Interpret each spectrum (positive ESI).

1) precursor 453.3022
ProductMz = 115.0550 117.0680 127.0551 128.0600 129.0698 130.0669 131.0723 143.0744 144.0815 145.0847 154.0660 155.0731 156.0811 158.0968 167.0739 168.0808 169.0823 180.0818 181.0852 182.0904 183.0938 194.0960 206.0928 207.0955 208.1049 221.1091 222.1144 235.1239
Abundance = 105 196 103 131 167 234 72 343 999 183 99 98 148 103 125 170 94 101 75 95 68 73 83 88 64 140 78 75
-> Putatively 18,19-dihydrousambarine (C30H36N4, [M+H]+): CCC1CN2CCc3c([nH]c4ccccc34)C2CC1CC1c2[nH]c3ccccc3c2CCN1C.
Assigned peaks: 115.0550 C9H7+; 127.0551 C10H7+; 129.0698 C10H9+; 144.0815 C10H10N+; 154.0660 C11H8N+; 156.0811 C11H10N+; 158.0968 C11H12N+; 168.0808 C12H10N+; 180.0818 C13H10N+; 194.0960 C14H12N+; 221.1091 C15H13N2+; 235.1239 C16H15N2+

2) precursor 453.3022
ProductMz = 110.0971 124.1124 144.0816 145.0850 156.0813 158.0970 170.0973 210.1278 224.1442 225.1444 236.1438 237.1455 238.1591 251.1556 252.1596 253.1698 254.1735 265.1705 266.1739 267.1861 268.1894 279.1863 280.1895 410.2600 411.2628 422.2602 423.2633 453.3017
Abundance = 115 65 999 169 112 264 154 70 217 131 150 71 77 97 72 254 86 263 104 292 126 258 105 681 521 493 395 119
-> [M+H]+ of 18,19-dihydrousambarine (C30H36N4); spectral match. CCC1CN2CCc3c([nH]c4ccccc34)C2CC1CC1c2[nH]c3ccccc3c2CCN1C.
Assigned peaks: 110.0971 C7H12N+; 124.1124 C8H14N+; 144.0816 C10H10N+; 156.0813 C11H10N+; 158.0970 C11H12N+; 170.0973 C12H12N+; 210.1278 C15H16N+; 224.1442 C16H18N+; 236.1438 C17H18N+; 238.1591 C17H20N+; 251.1556 C17H19N2+; 253.1698 C17H21N2+; 265.1705 C18H21N2+ (C12H16N2 lost); 267.1861 C18H23N2+ (C12H14N2 lost); 279.1863 C19H23N2+ (C11H14N2 lost); 410.2600 C28H32N3+ (C2H5N lost); 422.2602 C29H32N3+ (CH5N lost); 453.3017 precursor

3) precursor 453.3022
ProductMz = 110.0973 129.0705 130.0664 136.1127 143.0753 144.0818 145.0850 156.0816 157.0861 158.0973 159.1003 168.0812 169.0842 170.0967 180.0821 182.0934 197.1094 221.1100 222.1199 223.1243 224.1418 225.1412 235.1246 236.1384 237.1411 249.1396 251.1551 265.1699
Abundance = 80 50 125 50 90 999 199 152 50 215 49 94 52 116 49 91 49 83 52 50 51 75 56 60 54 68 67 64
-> Putatively 18,19-dihydrousambarine (C30H36N4, [M+H]+): CCC1CN2CCc3c([nH]c4ccccc34)C2CC1CC1c2[nH]c3ccccc3c2CCN1C.
Assigned peaks: 110.0973 C7H12N+; 129.0705 C10H9+; 130.0664 C9H8N+ indolylmethyl (quinolinium); 136.1127 C9H14N+; 144.0818 C10H10N+; 156.0816 C11H10N+; 158.0973 C11H12N+; 168.0812 C12H10N+; 170.0967 C12H12N+; 180.0821 C13H10N+; 223.1243 C15H15N2+; 224.1418 C16H18N+; 235.1246 C16H15N2+; 249.1396 C17H17N2+; 251.1551 C17H19N2+; 265.1699 C18H21N2+ (C12H16N2 lost)

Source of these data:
Extract: methanol
Run type: standard
Material: standard: 18%2C19-dihydrousambarine
Method: Agilent 6530 ESI-Q-TOF positive mode, C18, MS/MS 30/50/70 eV
Project: MetaboLights MTBLS142 - GNPS Collected tandem mass spectrometry data on monoterpene indole alkaloids from natural product chemistry research
